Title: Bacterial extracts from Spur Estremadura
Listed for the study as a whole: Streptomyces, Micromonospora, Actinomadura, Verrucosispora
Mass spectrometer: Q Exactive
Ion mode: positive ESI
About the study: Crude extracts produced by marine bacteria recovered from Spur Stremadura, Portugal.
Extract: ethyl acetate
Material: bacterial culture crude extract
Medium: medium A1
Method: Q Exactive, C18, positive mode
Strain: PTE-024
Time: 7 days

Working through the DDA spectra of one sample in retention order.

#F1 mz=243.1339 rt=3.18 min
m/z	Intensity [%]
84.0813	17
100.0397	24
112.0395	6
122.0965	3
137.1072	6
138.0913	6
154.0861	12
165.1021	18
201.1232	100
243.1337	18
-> [M+H]+ of UNII-73HDP58ZFK (C11H18N2O4); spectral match. O=C1CCC(=O)N1CCCCCN(O)C(C)=O Alternative with the same formula: CC(=O)N(O)CCCCCn1c(O)ccc1O. Compound class: Carboxylic acids and derivatives.
Assigned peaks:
84.0813 = C5H10N+
100.0397 = C4H6NO2+
112.0395 = C5H6NO2+
122.0965 = C8H12N+
137.1072 = C8H13N2+
138.0913 = C8H12NO+
154.0861 = C8H12NO2+ loss of C3H7NO2
165.1021 = C9H13N2O+ loss of C2H6O3
201.1232 = C9H17N2O3+ loss of C2H2O
243.1337 = C11H19N2O4+ precursor

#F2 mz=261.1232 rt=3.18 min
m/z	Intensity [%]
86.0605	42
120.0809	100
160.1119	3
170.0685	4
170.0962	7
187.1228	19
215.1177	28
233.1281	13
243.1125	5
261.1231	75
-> Level 3: C14H16N2O3 | [M+H]+ | cyclo(-L-Phe-D-6-Hyp) or isomer | c1cccc(CC2NC(=O)C3(O)CCCN3C2=O)c1.
Assigned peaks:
86.0605 = C4H8NO+
120.0809 = C8H10N+
160.1119 = C11H14N+
170.0962 = C12H12N+ loss of C2H5NO3
187.1228 = C12H15N2+ loss of C2H2O3
215.1177 = C13H15N2O+ loss of CH2O2
261.1231 = C14H17N2O3+ precursor

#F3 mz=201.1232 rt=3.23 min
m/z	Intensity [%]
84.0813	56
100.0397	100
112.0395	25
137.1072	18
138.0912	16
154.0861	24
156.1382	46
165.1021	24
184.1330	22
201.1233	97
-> Composition C9H17N2O3+; not identified further.
Chance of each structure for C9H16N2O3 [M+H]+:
1-[5-(hydroxyamino)pentyl]pyrrolidine-2,5-dione, O=C1CCC(=O)N1CCCCCNO (0.62)
something else (0.38)
Assigned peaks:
84.0813 = C5H10N+
100.0397 = C4H6NO2+
112.0395 = C5H6NO2+ loss of C4H11NO
137.1072 = C8H13N2+ loss of CH2O2 + H2O
138.0912 = C8H12NO+ loss of CH5NO2
154.0861 = C8H12NO2+ loss of CH5NO
165.1021 = C9H13N2O+ loss of 2 H2O
201.1233 = C9H17N2O3+ precursor

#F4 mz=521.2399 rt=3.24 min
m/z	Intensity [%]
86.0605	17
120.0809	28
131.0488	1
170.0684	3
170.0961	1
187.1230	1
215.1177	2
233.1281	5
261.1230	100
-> Composition C28H33N4O6+; not identified further. Likely class: Carboxylic acids and derivatives.
Assigned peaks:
86.0605 = C4H8NO+
120.0809 = C8H10N+
233.1281 = C13H17N2O2+
261.1230 = C14H17N2O3+

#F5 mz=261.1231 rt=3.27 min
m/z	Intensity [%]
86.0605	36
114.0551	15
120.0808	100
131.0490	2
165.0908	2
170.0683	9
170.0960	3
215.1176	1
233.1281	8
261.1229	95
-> Composition C14H17N2O3+; not identified further. Likely class: Carboxylic acids and derivatives.
Assigned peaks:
86.0605 = C4H8NO+
114.0551 = C5H8NO2+
120.0808 = C8H10N+
233.1281 = C13H17N2O2+ loss of CO
261.1229 = C14H17N2O3+ precursor

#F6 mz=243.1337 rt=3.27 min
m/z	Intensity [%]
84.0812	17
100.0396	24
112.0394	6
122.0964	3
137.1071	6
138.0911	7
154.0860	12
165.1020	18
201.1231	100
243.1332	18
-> [M+H]+ of UNII-73HDP58ZFK (C11H18N2O4); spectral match. CC(=O)N(O)CCCCCN1C(=O)CCC1=O Could also be CC(=O)N(O)CCCCCn1c(O)ccc1O. Class: Carboxylic acids and derivatives.
Assigned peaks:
84.0812 = C5H10N+
100.0396 = C4H6NO2+
112.0394 = C5H6NO2+
122.0964 = C8H12N+
137.1071 = C8H13N2+
138.0911 = C8H12NO+
154.0860 = C8H12NO2+ loss of C3H7NO2
165.1020 = C9H13N2O+ loss of C2H6O3
201.1231 = C9H17N2O3+ loss of C2H2O
243.1332 = C11H19N2O4+ precursor

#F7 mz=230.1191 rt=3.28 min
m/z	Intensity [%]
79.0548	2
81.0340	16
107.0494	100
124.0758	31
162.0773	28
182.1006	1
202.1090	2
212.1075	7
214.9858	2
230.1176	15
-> Composition C14H16NO2+; not identified further.
Assigned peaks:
81.0340 = C5H5O+
107.0494 = C7H7O+
124.0758 = C7H10NO+
212.1075 = C14H14NO+ loss of H2O
230.1176 = C14H16NO2+ precursor

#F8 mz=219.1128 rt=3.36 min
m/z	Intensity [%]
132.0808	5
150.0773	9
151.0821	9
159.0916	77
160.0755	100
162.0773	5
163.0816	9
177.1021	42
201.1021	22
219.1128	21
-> Ion C12H15N2O2+, likely [M+H]+ of C12H14N2O2; structure open. Likely class: Indoles and derivatives.
Chance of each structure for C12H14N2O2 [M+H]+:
N-Acetylserotonin, CC(=O)NCCc1c[nH]c2ccc(O)cc12 (0.11)
3a-acetoxyl-1,2,3,3a,8,8a-hexahydropyrrolo-[2,3-b]indol, CC(=O)OC12CCNC1Nc1ccccc12 (0.03)
something else (0.86)
Assigned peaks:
132.0808 = C9H10N+ loss of C3H5NO2
159.0916 = C10H11N2+ loss of C2H4O2
160.0755 = C10H10NO+ loss of C2H5NO
177.1021 = C10H13N2O+ loss of C2H2O
201.1021 = C12H13N2O+ loss of H2O
219.1128 = C12H15N2O2+ precursor

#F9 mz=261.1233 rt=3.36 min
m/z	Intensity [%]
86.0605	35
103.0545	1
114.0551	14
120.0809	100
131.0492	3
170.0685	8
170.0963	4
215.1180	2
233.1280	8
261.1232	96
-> Composition C14H17N2O3+; not identified further. Likely class: Carboxylic acids and derivatives.
Assigned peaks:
86.0605 = C4H8NO+
114.0551 = C5H8NO2+
120.0809 = C8H10N+
233.1280 = C13H17N2O2+ loss of CO
261.1232 = C14H17N2O3+ precursor

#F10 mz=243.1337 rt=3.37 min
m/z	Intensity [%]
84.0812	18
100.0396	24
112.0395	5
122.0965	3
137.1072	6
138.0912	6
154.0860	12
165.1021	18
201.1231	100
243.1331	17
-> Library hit: UNII-73HDP58ZFK; C11H18N2O4; [M+H]+; CC(=O)N(O)CCCCCN1C(=O)CCC1=O. Alternative with the same formula: CC(=O)N(O)CCCCCn1c(O)ccc1O. Class: Organic acids and derivatives > Carboxylic acids and derivatives.
Assigned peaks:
84.0812 = C5H10N+
100.0396 = C4H6NO2+
112.0395 = C5H6NO2+
122.0965 = C8H12N+
137.1072 = C8H13N2+
138.0912 = C8H12NO+
154.0860 = C8H12NO2+ loss of C3H7NO2
165.1021 = C9H13N2O+ loss of C2H6O3
201.1231 = C9H17N2O3+ loss of C2H2O
243.1331 = C11H19N2O4+ precursor

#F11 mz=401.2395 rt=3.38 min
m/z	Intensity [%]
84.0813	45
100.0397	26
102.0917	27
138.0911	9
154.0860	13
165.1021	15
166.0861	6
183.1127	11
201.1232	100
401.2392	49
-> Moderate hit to Bisucaberin, O=C1CCC(=O)N(O)CCCCCNC(=O)CCC(=O)N(O)CCCCCN1; C18H32N4O6 as [M+H]+. The formula is firmer than the structure.
Assigned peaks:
84.0813 = C5H10N+
100.0397 = C4H6NO2+
102.0917 = C5H12NO+
138.0911 = C8H12NO+
154.0860 = C8H12NO2+
165.1021 = C9H13N2O+
166.0861 = C9H12NO2+
183.1127 = C9H15N2O2+
201.1232 = C9H17N2O3+
401.2392 = C18H33N4O6+ precursor

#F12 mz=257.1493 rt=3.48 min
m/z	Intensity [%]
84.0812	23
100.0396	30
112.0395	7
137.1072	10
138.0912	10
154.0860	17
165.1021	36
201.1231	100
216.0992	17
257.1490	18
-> Ion C12H21N2O4+, likely [M+H]+ of C12H20N2O4; structure open.
Chance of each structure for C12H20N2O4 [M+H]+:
CCC(=O)N(O)CCCCCN1C(=O)CCC1=O (in silico) (0.14)
something else (0.86)
Assigned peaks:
84.0812 = C5H10N+
100.0396 = C4H6NO2+
112.0395 = C5H6NO2+
137.1072 = C8H13N2+
138.0912 = C8H12NO+
154.0860 = C8H12NO2+
165.1021 = C9H13N2O+ loss of C3H8O3
201.1231 = C9H17N2O3+ loss of C3H4O
257.1490 = C12H21N2O4+ precursor

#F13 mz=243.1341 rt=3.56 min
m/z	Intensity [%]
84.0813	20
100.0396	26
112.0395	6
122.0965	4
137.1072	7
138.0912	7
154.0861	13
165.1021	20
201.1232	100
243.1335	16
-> C11H18N2O4, seen as [M+H]+. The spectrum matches UNII-73HDP58ZFK, C(CCN(O)C(C)=O)CCN1C(=O)CCC1=O (MSI level 2). Ambiguous: CC(=O)N(O)CCCCCn1c(O)ccc1O fits too. (Organic acids and derivatives > Carboxylic acids and derivatives).
Assigned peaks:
84.0813 = C5H10N+
100.0396 = C4H6NO2+
112.0395 = C5H6NO2+
122.0965 = C8H12N+
137.1072 = C8H13N2+
138.0912 = C8H12NO+
154.0861 = C8H12NO2+ loss of C3H7NO2
165.1021 = C9H13N2O+ loss of C2H6O3
201.1232 = C9H17N2O3+ loss of C2H2O
243.1335 = C11H19N2O4+ precursor

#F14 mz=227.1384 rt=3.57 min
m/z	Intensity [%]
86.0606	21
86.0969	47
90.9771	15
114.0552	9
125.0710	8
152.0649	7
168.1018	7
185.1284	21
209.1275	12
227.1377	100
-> Composition C11H19N2O3+; not identified further. Likely class: Carboxylic acids and derivatives.
Assigned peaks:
86.0606 = C4H8NO+
86.0969 = C5H12N+
114.0552 = C5H8NO2+
125.0710 = C6H9N2O+
168.1018 = C9H14NO2+ loss of C2H5NO
185.1284 = C9H17N2O2+ loss of C2H2O
209.1275 = C11H17N2O2+ loss of H2O
227.1377 = C11H19N2O3+ precursor

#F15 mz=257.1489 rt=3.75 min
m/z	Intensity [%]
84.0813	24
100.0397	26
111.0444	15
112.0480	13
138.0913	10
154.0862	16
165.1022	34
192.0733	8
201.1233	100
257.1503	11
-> Ion C12H21N2O4+, likely [M+H]+ of C12H20N2O4; structure open.
Chance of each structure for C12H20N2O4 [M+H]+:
CCC(=O)N(O)CCCCCN1C(=O)CCC1=O (in silico) (0.14)
something else (0.86)
Assigned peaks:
84.0813 = C5H10N+
100.0397 = C4H6NO2+
111.0444 = C6H7O2+
138.0913 = C8H12NO+
154.0862 = C8H12NO2+
165.1022 = C9H13N2O+ loss of C3H8O3
201.1233 = C9H17N2O3+ loss of C3H4O
257.1503 = C12H21N2O4+ precursor

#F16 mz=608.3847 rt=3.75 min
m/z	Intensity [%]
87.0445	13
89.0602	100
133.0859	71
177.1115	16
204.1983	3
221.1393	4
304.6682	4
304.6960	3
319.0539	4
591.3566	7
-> [M+NH4]+ of C26H54O14. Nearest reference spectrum HO-PEG13-OH, OCCOCCOCCOCCOCCOCCOCCOCCOCCOCCOCCOCCOCCO; the fit is partial, so an isomer is as likely.
Assigned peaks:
87.0445 = C4H7O2+
89.0602 = C4H9O2+
133.0859 = C6H13O3+
177.1115 = C8H17O4+
221.1393 = C10H21O5+

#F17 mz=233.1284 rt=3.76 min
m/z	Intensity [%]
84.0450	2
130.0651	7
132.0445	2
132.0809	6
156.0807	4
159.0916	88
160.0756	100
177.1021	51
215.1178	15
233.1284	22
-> Ion C13H17N2O2+, likely [M+H]+ of C13H16N2O2; structure open. Likely class: Indoles and derivatives.
Chance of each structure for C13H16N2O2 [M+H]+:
C3:0 Serotonin, CCC(=O)NCCc1c[nH]c2ccc(O)cc12 (in silico) (0.10)
something else (0.90)
Assigned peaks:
130.0651 = C9H8N+
132.0809 = C9H10N+
159.0916 = C10H11N2+ loss of C3H6O2
160.0756 = C10H10NO+ loss of C3H7NO
177.1021 = C10H13N2O+ loss of C3H4O
215.1178 = C13H15N2O+ loss of H2O
233.1284 = C13H17N2O2+ precursor

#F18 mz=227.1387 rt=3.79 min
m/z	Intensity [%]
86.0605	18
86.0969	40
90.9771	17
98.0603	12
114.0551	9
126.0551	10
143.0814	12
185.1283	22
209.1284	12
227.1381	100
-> Ion C11H19N2O3+, likely [M+H]+ of C11H18N2O3; structure open. Likely class: Carboxylic acids and derivatives.
Assigned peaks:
86.0605 = C4H8NO+
86.0969 = C5H12N+
98.0603 = C5H8NO+
114.0551 = C5H8NO2+
126.0551 = C6H8NO2+
143.0814 = C6H11N2O2+ loss of C5H8O
185.1283 = C9H17N2O2+ loss of C2H2O
209.1284 = C11H17N2O2+ loss of H2O
227.1381 = C11H19N2O3+ precursor

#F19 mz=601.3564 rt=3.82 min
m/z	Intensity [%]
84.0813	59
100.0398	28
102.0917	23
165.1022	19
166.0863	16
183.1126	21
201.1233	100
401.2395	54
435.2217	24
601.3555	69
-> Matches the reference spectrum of deferrioxamine E. Formula C27H48N6O9, ion [M+H]+, structure O=C1CCC(=O)N(O)CCCCCNC(=O)CCC(=O)N(O)CCCCCNC(=O)CCC(=O)N(O)CCCCCN1. Belongs to Macrolactams.
Assigned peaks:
84.0813 = C5H10N+
100.0398 = C4H6NO2+
102.0917 = C5H12NO+
165.1022 = C9H13N2O+
166.0863 = C9H12NO2+
183.1126 = C9H15N2O2+
201.1233 = C9H17N2O3+
401.2395 = C18H33N4O6+
601.3555 = C27H49N6O9+ precursor

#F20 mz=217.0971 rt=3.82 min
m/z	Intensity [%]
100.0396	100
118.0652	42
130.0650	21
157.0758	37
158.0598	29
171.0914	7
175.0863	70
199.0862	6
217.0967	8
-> Composition C12H13N2O2+; not identified further. Likely class: Indoles and derivatives.
Assigned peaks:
100.0396 = C4H6NO2+
118.0652 = C8H8N+ loss of C4H5NO2
130.0650 = C9H8N+ loss of C3H5NO2
157.0758 = C10H9N2+ loss of C2H4O2
158.0598 = C10H8NO+ loss of C2H5NO
171.0914 = C11H11N2+ loss of CH2O2
175.0863 = C10H11N2O+ loss of C2H2O
199.0862 = C12H11N2O+ loss of H2O
217.0967 = C12H13N2O2+ precursor

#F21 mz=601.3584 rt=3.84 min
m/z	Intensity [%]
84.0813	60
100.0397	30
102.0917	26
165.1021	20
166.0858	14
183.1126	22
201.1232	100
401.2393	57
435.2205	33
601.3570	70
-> Putatively deferrioxamine E (C27H48N6O9, [M+H]+): O=C1CCC(=O)N(O)CCCCCNC(=O)CCC(=O)N(O)CCCCCNC(=O)CCC(=O)N(O)CCCCCN1.
Assigned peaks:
84.0813 = C5H10N+
100.0397 = C4H6NO2+
102.0917 = C5H12NO+
165.1021 = C9H13N2O+
166.0858 = C9H12NO2+
183.1126 = C9H15N2O2+
201.1232 = C9H17N2O3+
401.2393 = C18H33N4O6+
601.3570 = C27H49N6O9+ precursor

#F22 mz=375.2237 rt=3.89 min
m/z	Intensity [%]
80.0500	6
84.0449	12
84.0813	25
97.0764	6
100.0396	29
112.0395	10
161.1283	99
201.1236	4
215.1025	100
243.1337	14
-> Ion C16H31N4O6+, likely [M+H]+ of C16H30N4O6; structure open.
Assigned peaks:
80.0500 = C5H6N+
84.0449 = C4H6NO+
84.0813 = C5H10N+
97.0764 = C5H9N2+
100.0396 = C4H6NO2+
112.0395 = C5H6NO2+
161.1283 = C7H17N2O2+
201.1236 = C9H17N2O3+
215.1025 = C9H15N2O4+
243.1337 = C11H19N2O4+

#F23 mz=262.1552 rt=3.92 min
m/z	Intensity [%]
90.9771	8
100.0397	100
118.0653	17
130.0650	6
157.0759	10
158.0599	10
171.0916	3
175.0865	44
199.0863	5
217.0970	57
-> C14H20N3O2+ fits the precursor and fragments; [M+H]+ of C14H19N3O2. Structure not assigned.
Assigned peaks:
100.0397 = C4H6NO2+
118.0653 = C8H8N+
130.0650 = C9H8N+
157.0759 = C10H9N2+
158.0599 = C10H8NO+
175.0865 = C10H11N2O+ loss of C4H9NO
199.0863 = C12H11N2O+ loss of C2H9NO
217.0970 = C12H13N2O2+ loss of C2H7N

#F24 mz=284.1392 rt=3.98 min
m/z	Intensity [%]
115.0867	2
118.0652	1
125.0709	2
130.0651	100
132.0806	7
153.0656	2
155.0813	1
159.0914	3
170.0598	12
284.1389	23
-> Neutral formula C16H17N3O2 ([M+H]+); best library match cyclo(L-Trp-L-Pro), SMILES O=C1NC(Cc2c[nH]c3ccccc23)C(=O)N2CCCC12.
Assigned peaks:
115.0867 = C5H11N2O+
125.0709 = C6H9N2O+
130.0651 = C9H8N+ indolylmethyl (quinolinium)
132.0806 = C9H10N+ from *Cc1c[nH]c2ccccc12
153.0656 = C7H9N2O2+ from *C1NC(=O)C2CCCN2C1=O
155.0813 = C7H11N2O2+ from *C1NC(=O)C2CCCN2C1=O
159.0914 = C10H11N2+ tryptophan immonium
170.0598 = C11H8NO+
284.1389 = C16H18N3O2+ precursor

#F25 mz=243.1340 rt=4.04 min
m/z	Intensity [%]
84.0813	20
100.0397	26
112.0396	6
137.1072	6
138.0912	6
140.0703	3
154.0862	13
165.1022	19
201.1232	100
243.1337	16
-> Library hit: UNII-73HDP58ZFK; C11H18N2O4; [M+H]+; CC(=O)N(O)CCCCCN1C(=O)CCC1=O. Ambiguous: CC(=O)N(O)CCCCCn1c(O)ccc1O fits too.
Assigned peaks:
84.0813 = C5H10N+
100.0397 = C4H6NO2+
112.0396 = C5H6NO2+
137.1072 = C8H13N2+
138.0912 = C8H12NO+
140.0703 = C7H10NO2+
154.0862 = C8H12NO2+ loss of C3H7NO2
165.1022 = C9H13N2O+ loss of C2H6O3
201.1232 = C9H17N2O3+ loss of C2H2O
243.1337 = C11H19N2O4+ precursor

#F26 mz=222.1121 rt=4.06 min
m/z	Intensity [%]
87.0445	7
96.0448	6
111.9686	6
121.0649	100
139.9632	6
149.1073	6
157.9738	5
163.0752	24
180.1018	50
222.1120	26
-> Ion C12H16NO3+, likely [M+H]+ of C12H15NO3; structure open.
Chance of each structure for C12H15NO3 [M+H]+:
N,O-Diacetyltyramine, CC(=O)NCCc1ccc(OC(C)=O)cc1 (0.43)
something else (0.57)
Assigned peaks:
87.0445 = C4H7O2+
96.0448 = C5H6NO+
121.0649 = C8H9O+
163.0752 = C10H11O2+ loss of C2H5NO
180.1018 = C10H14NO2+ loss of C2H2O
222.1120 = C12H16NO3+ precursor

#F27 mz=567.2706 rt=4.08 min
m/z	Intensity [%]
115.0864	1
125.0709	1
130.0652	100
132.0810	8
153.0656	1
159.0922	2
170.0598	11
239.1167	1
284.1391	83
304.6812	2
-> Composition C32H35N6O4+; not identified further. Likely class: Carboxylic acids and derivatives.
Assigned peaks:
130.0652 = C9H8N+
132.0810 = C9H10N+
170.0598 = C11H8NO+
284.1391 = C16H18N3O2+

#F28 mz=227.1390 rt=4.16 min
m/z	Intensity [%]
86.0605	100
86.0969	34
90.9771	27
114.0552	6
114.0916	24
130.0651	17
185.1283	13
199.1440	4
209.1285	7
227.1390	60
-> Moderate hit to cyclo(L-Leu-L-4-Hyp), CC(C)CC1NC(=O)C2CC(O)CN2C1=O; C11H18N2O3 as [M+H]+. The formula is firmer than the structure. Compound class: Organic acids and derivatives > Carboxylic acids and derivatives.
Assigned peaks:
86.0605 = C4H8NO+
86.0969 = C5H12N+
114.0552 = C5H8NO2+
114.0916 = C6H12NO+
199.1440 = C10H19N2O2+ loss of CO
227.1390 = C11H19N2O3+ precursor

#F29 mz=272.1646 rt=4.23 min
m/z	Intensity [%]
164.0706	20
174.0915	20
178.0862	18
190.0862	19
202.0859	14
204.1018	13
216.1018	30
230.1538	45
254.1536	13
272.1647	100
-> Composition C17H22NO2+; not identified further.
Assigned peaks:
164.0706 = C9H10NO2+
174.0915 = C11H12NO+ loss of C6H10O
178.0862 = C10H12NO2+ loss of C7H10
190.0862 = C11H12NO2+ loss of C6H10
202.0859 = C12H12NO2+ loss of C5H10
204.1018 = C12H14NO2+ loss of C5H8
216.1018 = C13H14NO2+ loss of C4H8
230.1538 = C15H20NO+ loss of C2H2O
254.1536 = C17H20NO+ loss of H2O
272.1647 = C17H22NO2+ precursor

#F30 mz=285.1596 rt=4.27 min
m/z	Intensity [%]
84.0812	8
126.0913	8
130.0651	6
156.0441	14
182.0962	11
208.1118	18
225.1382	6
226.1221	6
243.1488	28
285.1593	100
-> Ion C17H21N2O2+, likely [M+H]+ of C17H20N2O2; structure open.
Assigned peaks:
84.0812 = C5H10N+
126.0913 = C7H12NO+
130.0651 = C9H8N+
156.0441 = C10H6NO+
182.0962 = C13H12N+
208.1118 = C15H14N+ loss of C2H7NO2
225.1382 = C15H17N2+ loss of C2H4O2
226.1221 = C15H16NO+ loss of C2H5NO
243.1488 = C15H19N2O+ loss of C2H2O
285.1593 = C17H21N2O2+ precursor

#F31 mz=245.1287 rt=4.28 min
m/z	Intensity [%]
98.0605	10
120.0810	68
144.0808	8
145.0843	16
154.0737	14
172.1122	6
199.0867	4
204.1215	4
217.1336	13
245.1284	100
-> Composition C14H17N2O2+; not identified further. Likely class: Carboxylic acids and derivatives.
Assigned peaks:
98.0605 = C5H8NO+
120.0810 = C8H10N+
144.0808 = C10H10N+
154.0737 = C7H10N2O2+•
172.1122 = C12H14N+ loss of C2H3NO2
199.0867 = C12H11N2O+ loss of C2H6O
217.1336 = C13H17N2O+ loss of CO
245.1284 = C14H17N2O2+ precursor

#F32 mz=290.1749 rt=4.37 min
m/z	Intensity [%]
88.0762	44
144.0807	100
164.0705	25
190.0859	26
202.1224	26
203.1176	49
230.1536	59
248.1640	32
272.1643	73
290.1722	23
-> Composition C17H24NO3+; not identified further.
Assigned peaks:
88.0762 = C4H10NO+
144.0807 = C10H10N+
164.0705 = C9H10NO2+
190.0859 = C11H12NO2+
202.1224 = C13H16NO+ loss of C4H8O2
230.1536 = C15H20NO+ loss of C2H4O2
248.1640 = C15H22NO2+ loss of C2H2O
272.1643 = C17H22NO2+ loss of H2O
290.1722 = C17H24NO3+ precursor

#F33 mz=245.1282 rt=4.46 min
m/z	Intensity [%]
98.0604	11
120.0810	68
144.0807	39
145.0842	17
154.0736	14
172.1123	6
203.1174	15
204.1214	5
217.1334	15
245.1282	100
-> Composition C14H17N2O2+; not identified further. Likely class: Carboxylic acids and derivatives.
Assigned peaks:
98.0604 = C5H8NO+
120.0810 = C8H10N+
144.0807 = C10H10N+
154.0736 = C7H10N2O2+•
172.1123 = C12H14N+ loss of C2H3NO2
203.1174 = C12H15N2O+ loss of C2H2O
217.1334 = C13H17N2O+ loss of CO
245.1282 = C14H17N2O2+ precursor

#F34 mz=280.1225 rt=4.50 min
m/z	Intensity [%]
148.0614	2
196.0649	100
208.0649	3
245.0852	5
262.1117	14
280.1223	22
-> Ion C12H18N5OS+, likely [M+H]+ of C12H17N5OS; structure open.
Chance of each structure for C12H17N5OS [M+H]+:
CSc1nc(NCC=C(C)CO)c2c(ncn2C)n1 (0.19)
CSc1nc(NCC=C(C)CO)c2ncn(C)c2n1 (in silico) (0.06)
CSc1nc(N(C)CC=C(C)CO)c2[nH]cnc2n1 (in silico) (0.04)
something else (0.71)
Assigned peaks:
196.0649 = C7H10N5S+ loss of C5H8O
245.0852 = C12H13N4S+ loss of H2O + NH3
262.1117 = C12H16N5S+ loss of H2O
280.1223 = C12H18N5OS+ precursor

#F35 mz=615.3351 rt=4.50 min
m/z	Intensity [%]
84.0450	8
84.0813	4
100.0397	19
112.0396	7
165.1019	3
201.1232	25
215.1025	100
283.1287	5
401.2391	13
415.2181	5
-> Level 3: related to the [M+H]+ ion of desmethylenylnocardamine, O=C1CCC(=O)N(O)CCCCCNC(=O)CCC(=O)N(O)CCCCNC(=O)CCC(=O)N(O)CCCCCN1, with +CO (+27.9949 Da). Ion C27H47N6O10+, neutral C27H46N6O10. The link is tentative.
Assigned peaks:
84.0450 = C4H6NO+
84.0813 = C5H10N+
100.0397 = C4H6NO2+
112.0396 = C5H6NO2+
165.1019 = C9H13N2O+
201.1232 = C9H17N2O3+
215.1025 = C9H15N2O4+
283.1287 = C13H19N2O5+
415.2181 = C18H31N4O7+

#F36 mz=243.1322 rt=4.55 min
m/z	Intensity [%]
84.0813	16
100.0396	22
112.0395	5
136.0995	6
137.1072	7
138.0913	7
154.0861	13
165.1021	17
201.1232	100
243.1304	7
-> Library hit: UNII-73HDP58ZFK; C11H18N2O4; [M+H]+; C1(=O)CCC(=O)N1CCCCCN(O)C(C)=O. The spectrum does not separate it from CC(=O)N(O)CCCCCn1c(O)ccc1O. (Organic acids and derivatives > Carboxylic acids and derivatives).
Assigned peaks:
84.0813 = C5H10N+
100.0396 = C4H6NO2+
112.0395 = C5H6NO2+
137.1072 = C8H13N2+
138.0913 = C8H12NO+
154.0861 = C8H12NO2+ loss of C3H7NO2
165.1021 = C9H13N2O+ loss of C2H6O3
201.1232 = C9H17N2O3+ loss of C2H2O

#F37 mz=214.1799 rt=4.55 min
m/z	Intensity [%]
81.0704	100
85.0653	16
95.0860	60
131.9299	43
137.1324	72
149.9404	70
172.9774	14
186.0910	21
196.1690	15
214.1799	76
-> Composition C12H24NO2+; not identified further.
Chance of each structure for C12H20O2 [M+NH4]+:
Isobornyl acetate, CC(=O)OC1CC2CCC1(C)C2(C)C (0.15)
something else (0.85)
Assigned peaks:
81.0704 = C6H9+
85.0653 = C5H9O+
95.0860 = C7H11+
137.1324 = C10H17+ loss of C2H7NO2
196.1690 = C12H22NO+ loss of H2O
214.1799 = C12H24NO2+ precursor

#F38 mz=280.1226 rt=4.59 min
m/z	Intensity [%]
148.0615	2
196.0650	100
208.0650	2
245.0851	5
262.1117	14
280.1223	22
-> Ion C12H18N5OS+, likely [M+H]+ of C12H17N5OS; structure open.
Chance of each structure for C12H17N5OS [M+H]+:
CSc1nc(NCC=C(C)CO)c2c(ncn2C)n1 (0.19)
CSc1nc(NCC=C(C)CO)c2ncn(C)c2n1 (in silico) (0.06)
CSc1nc(N(C)CC=C(C)CO)c2[nH]cnc2n1 (in silico) (0.04)
something else (0.71)
Assigned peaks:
196.0650 = C7H10N5S+ loss of C5H8O
245.0851 = C12H13N4S+ loss of H2O + NH3
262.1117 = C12H16N5S+ loss of H2O
280.1223 = C12H18N5OS+ precursor
